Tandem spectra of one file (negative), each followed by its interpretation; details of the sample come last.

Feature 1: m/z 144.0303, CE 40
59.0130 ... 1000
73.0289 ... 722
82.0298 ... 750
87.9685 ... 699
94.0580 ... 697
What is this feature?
Composition C5H6NO4-; not identified further. It comes off at 414 s.
Peak assignments: 59.0130 = C2H3O2- (loss of C3H3NO2); 73.0289 = C3H5O2- (loss of C2HNO2); 82.0298 = C4H4NO- (loss of CH2O3)

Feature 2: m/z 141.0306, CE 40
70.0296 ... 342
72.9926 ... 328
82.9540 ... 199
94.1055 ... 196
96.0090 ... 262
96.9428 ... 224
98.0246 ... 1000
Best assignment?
Composition C5H5N2O3-; not identified further. It comes off at 414 s.
Peak assignments: 70.0296 = C3H4NO- (loss of C2HNO2); 72.9926 = C2HO3- (loss of C3H4N2); 96.0090 = C4H2NO2- (loss of CH3NO); 98.0246 = C4H4NO2- (loss of HNCO)

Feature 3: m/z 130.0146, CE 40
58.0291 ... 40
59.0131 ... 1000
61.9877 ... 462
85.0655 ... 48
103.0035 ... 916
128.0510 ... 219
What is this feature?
Composition C4H4NO4-; not identified further. It comes off at 416 s.
Peak assignments: 58.0291 = C2H4NO- (loss of C2O3); 59.0131 = C2H3O2- (loss of C2HNO2); 103.0035 = C3H3O4- (loss of HCN)

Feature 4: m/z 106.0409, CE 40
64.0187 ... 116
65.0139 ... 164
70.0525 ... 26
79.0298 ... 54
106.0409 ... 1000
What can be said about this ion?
Ion C5H4N3-, likely [M-H]- of C5H5N3; structure open. It comes off at 423 s.
Peak assignments: 64.0187 = C4H2N- (loss of CH2N2); 65.0139 = C3HN2- (loss of C2H3N); 79.0298 = C4H3N2- (loss of HCN); 106.0409 = C5H4N3- (precursor)

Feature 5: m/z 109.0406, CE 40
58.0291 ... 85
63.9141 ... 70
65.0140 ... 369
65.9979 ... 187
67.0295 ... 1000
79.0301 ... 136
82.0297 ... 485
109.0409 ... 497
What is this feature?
Ion C5H5N2O-, likely [M-H]- of C5H6N2O; structure open. It comes off at 423 s.
Structure candidates for C5H6N2O [M-H]-, most likely first: N-[(Z)-2-cyanoethenyl]acetamide, CC(=O)NC=CC#N, p=0.26; N-(1-cyanoethenyl)acetamide, C=C(C#N)NC(C)=O, p=0.08; 1-acetylaziridine-2-carbonitrile, CC(=O)N1CC1C#N, p=0.04; 2-(2,5-dihydro-1,2-oxazol-3-yl)acetonitrile, N#CCC1=CCON1, p=0.03; other, p=0.59
Peak assignments: 65.0140 = C3HN2- (loss of C2H4O); 65.9979 = C3NO- (loss of C2H5N); 67.0295 = C3H3N2- (loss of C2H2O); 79.0301 = C4H3N2- (loss of CH2O); 82.0297 = C4H4NO- (loss of HCN); 109.0409 = C5H5N2O- (precursor)

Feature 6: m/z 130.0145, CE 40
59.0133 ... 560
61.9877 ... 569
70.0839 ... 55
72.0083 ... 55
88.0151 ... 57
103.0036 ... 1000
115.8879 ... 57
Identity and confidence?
Composition C4H4NO4-; not identified further. It comes off at 427 s.
Peak assignments: 59.0133 = C2H3O2- (loss of C2HNO2); 72.0083 = C2H2NO2- (loss of C2H2O2); 103.0036 = C3H3O4- (loss of HCN)

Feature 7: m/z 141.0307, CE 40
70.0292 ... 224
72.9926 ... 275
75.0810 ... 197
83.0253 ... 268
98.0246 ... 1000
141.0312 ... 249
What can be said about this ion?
Composition C5H5N2O3-; not identified further. It comes off at 436 s.
Peak assignments: 70.0292 = C3H4NO- (loss of C2HNO2); 72.9926 = C2HO3- (loss of C3H4N2); 83.0253 = C3H3N2O- (loss of C2H2O2); 98.0246 = C4H4NO2- (loss of HNCO); 141.0312 = C5H5N2O3- (precursor)

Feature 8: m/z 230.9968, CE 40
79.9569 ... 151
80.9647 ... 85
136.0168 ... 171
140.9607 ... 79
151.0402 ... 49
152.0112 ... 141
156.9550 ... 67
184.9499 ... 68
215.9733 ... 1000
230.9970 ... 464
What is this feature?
Ion C8H7O6S-, likely [M-H]- of C8H8O6S; structure open. It comes off at 437 s.
Peak assignments: 80.9647 = HO3S-; 136.0168 = C7H4O3-•; 151.0402 = C8H7O3- (loss of SO3); 152.0112 = C7H4O4-•; 215.9733 = C7H4O6S-•; 230.9970 = C8H7O6S- (precursor)

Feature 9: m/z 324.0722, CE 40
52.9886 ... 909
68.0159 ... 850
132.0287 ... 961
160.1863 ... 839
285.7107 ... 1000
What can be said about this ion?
Not annotated. It comes off at 438 s.

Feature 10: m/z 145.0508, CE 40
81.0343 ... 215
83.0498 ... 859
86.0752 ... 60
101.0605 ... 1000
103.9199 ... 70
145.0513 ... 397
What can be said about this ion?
Composition C6H9O4-; not identified further. Class: Fatty Acyls. It comes off at 438 s.
Peak assignments: 81.0343 = C5H5O- (loss of CH2O2 + H2O); 83.0498 = C5H7O- (loss of CH2O3); 101.0605 = C5H9O2- (loss of CO2); 145.0513 = C6H9O4- (precursor)

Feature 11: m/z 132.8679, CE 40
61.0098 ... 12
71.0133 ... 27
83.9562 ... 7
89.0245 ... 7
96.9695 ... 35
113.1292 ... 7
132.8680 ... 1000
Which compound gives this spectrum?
Not annotated. It comes off at 444 s.

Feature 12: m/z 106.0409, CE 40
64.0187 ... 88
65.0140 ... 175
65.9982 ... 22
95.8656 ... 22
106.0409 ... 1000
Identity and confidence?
Ion C5H4N3-, likely [M-H]- of C5H5N3; structure open. It comes off at 445 s.
Peak assignments: 64.0187 = C4H2N- (loss of CH2N2); 65.0140 = C3HN2- (loss of C2H3N); 106.0409 = C5H4N3- (precursor)

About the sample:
Organism: Canis lupus familiaris
Acquired on: Thermo Q Exactive Orbitrap
Sample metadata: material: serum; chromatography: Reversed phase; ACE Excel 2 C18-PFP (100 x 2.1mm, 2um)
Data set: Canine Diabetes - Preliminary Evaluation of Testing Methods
